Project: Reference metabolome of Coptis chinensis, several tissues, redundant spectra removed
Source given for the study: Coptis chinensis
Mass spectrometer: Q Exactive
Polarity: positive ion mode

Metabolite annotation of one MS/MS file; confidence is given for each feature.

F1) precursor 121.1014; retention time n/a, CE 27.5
strong (>30%): 67.0551 [C5H7+] 79.0550 [C6H7+] 93.0704 [C7H9+] 121.1014 [C9H13+ precursor]
medium (5-30%): 91.0548 [C7H7+]
weak (<5%): 55.0552 [C4H7+] 95.0496 103.0545 105.0452 105.0703
Assignment: The ion is C9H13+.
Structure candidates for C9H14O [M+H-H2O]+, most likely first: cyclonona-2,6-dien-1-ol, OC1C=CCCC=CCC1: 0.06 | nona-3,5,7-trien-2-ol, CC=CC=CC=CC(C)O: 0.03 | not listed: 0.91

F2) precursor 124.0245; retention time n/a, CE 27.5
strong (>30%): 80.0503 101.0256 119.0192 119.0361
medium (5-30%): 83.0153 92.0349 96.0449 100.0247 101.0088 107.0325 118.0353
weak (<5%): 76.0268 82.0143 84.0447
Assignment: Not annotated.

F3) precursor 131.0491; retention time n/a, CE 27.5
strong (>30%): 103.0547 [C8H7+]
medium (5-30%): 131.0493 [C9H7O+ precursor]
weak (<5%): 95.0498 105.0453
Assignment: The ion is C9H7O+.
Structure candidates for C9H8O2 [M+H-H2O]+, most likely first: Cinnamic acid, O=C(O)C=Cc1ccccc1: 0.30 | not listed: 0.70

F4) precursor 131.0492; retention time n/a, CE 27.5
strong (>30%): 103.0547 [C8H7+]
weak (<5%): 95.0497 131.0493 [C9H7O+ precursor]
Assignment: The ion is C9H7O+.
Structure candidates for C9H8O2 [M+H-H2O]+, most likely first: Cinnamic acid, O=C(O)C=Cc1ccccc1: 0.10 | not listed: 0.90

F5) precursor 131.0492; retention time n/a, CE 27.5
strong (>30%): 103.0547 [C8H7+]
weak (<5%): 95.0497 131.0493 [C9H7O+ precursor]
Assignment: The ion is C9H7O+.
Structure candidates for C9H8O2 [M+H-H2O]+, most likely first: Cinnamic acid, O=C(O)C=Cc1ccccc1: 0.10 | not listed: 0.90

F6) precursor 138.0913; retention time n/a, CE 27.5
strong (>30%): 121.0650 [C8H9O+]
medium (5-30%): 93.0704 [C7H9+]
weak (<5%): 91.0549 95.0497 103.0546
Assignment: The ion is C8H12NO+.

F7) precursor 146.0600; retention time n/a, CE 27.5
strong (>30%): 146.0601 [C9H8NO+ precursor]
medium (5-30%): 128.0497 [C9H6N+]
weak (<5%): 87.0448 91.0547 [C7H7+] 118.0655 [C8H8N+] 128.0702
Assignment: The ion is C9H8NO+.

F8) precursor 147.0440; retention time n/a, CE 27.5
strong (>30%): 91.0548 [C7H7+] 119.0494 [C8H7O+] 147.0441 [C9H7O2+ precursor]
weak (<5%): 65.0395 105.0704 119.0855 123.9646
Assignment: The ion is C9H7O2+.

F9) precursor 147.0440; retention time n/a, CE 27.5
strong (>30%): 91.0548 [C7H7+] 119.0494 [C8H7O+] 119.0857 147.0441 [C9H7O2+ precursor]
medium (5-30%): 105.0704 123.9648
weak (<5%): 55.0552 64.9280 65.0393 67.0550 79.0548 93.0705 117.0702 145.1018
Assignment: The ion is C9H7O2+.

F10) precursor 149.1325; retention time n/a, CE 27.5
strong (>30%): 81.0705 [C6H9+] 93.0705 [C7H9+] 107.0859 [C8H11+] 149.1325 [C11H17+ precursor]
medium (5-30%): 65.0395 [C5H5+] 67.0551 [C5H7+] 79.0550 [C6H7+] 91.0551 [C7H7+] 108.0449 117.0338 121.0652 121.1012 [C9H13+]
weak (<5%): 69.0707 [C5H9+] 121.0293
Assignment: The ion is C11H17+.

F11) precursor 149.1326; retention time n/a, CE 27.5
strong (>30%): 81.0706 [C6H9+] 93.0704 [C7H9+] 107.0860 [C8H11+] 149.1326 [C11H17+ precursor]
medium (5-30%): 67.0551 [C5H7+] 69.0708 [C5H9+] 79.0550 [C6H7+] 91.0548 [C7H7+] 95.0861 [C7H11+] 105.0703 [C8H9+] 108.0448 121.1013 [C9H13+] 126.0553
weak (<5%): 131.0854
Assignment: The ion is C11H17+.

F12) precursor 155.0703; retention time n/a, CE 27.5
strong (>30%): 91.0548 [C7H7+] 119.0494 [C8H7O+] 137.0598 [C8H9O2+]
medium (5-30%): 72.9379 90.9483 95.0497 [C6H7O+] 113.9640 123.0442 [C7H7O2+] 131.9743 140.0468
weak (<5%): 65.0395 67.0551 109.0652 [C7H9O+] 155.0701 [C8H11O3+ precursor]
Assignment: C8H11O3+; most likely C8H10O3 as [M+H]+. No structure assigned.
